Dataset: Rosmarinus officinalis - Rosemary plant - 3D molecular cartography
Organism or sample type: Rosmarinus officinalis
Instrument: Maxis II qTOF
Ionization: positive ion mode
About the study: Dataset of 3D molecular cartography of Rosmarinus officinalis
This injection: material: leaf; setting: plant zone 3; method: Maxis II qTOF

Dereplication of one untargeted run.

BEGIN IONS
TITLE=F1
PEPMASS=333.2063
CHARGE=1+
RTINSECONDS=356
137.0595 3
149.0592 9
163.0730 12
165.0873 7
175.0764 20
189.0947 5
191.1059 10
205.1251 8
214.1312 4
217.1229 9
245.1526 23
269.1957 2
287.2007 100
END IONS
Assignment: Carnosic acid, C20H28O4, [M+H]+, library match (level 2). SMILES CC(C)c1cc2c(c(O)c1O)C1(C(=O)O)CCCC(C)(C)C1CC2. Compound class: Lipids and lipid-like molecules > Prenol lipids.
Peak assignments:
  287.2007 C19H27O2+ (loss of CH2O2)
  245.1526 C16H21O2+ (loss of C4H8O2)
  217.1229 C14H17O2+
  191.1059 C12H15O2+
  149.0592 C9H9O2+

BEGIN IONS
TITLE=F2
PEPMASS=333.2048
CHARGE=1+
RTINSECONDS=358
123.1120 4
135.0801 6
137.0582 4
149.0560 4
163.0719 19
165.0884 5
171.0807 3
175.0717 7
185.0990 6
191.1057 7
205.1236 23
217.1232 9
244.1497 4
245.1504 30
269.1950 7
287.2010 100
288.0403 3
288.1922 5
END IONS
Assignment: Best ion formula, uncertain: C20H29O4+. This ion alone may not settle the call.
Peak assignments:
  287.2010 C19H27O2+ (loss of CH2O2)
  217.1232 C14H17O2+
  191.1057 C12H15O2+
  135.0801 C9H11O+

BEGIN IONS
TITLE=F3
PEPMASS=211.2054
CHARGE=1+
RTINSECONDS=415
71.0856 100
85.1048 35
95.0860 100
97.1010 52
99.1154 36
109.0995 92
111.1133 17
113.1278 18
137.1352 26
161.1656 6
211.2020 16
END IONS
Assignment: Composition C14H27O+; not identified further.
Peak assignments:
  99.1154 C7H15+
  97.1010 C7H13+
  95.0860 C7H11+
  71.0856 C5H11+

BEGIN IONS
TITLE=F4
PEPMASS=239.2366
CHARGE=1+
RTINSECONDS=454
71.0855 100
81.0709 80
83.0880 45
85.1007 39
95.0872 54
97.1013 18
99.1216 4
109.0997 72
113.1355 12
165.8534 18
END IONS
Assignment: Composition C16H31O+; not identified further.
Structure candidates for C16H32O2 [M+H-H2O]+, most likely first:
  Palmitic acid, CCCCCCCCCCCCCCCC(=O)O: 0.27
  none of these: 0.73
Peak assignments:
  109.0997 C8H13+
  97.1013 C7H13+
  85.1007 C6H13+
  81.0709 C6H9+
  71.0855 C5H11+

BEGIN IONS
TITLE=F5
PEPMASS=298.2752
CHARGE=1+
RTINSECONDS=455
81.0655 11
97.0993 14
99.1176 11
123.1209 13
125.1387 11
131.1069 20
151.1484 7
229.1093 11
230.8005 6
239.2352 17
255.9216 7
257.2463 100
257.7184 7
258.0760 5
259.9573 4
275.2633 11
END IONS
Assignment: Composition C18H36NO2+; not identified further.
Peak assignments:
  257.2463 C16H33O2+ (loss of C2H3N)
  239.2352 C16H31O+ (loss of C2H5NO)
  151.1484 C11H19+
  131.1069 C7H15O2+
  99.1176 C7H15+

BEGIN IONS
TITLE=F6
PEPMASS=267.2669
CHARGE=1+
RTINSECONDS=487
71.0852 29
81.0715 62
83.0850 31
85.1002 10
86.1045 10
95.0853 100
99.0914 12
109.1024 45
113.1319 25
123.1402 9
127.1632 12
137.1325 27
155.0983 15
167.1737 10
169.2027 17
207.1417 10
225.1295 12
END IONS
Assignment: Composition C18H35O+; not identified further.
Peak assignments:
  137.1325 C10H17+
  113.1319 C8H17+
  95.0853 C7H11+
  85.1002 C6H13+
  83.0850 C6H11+
  71.0852 C5H11+
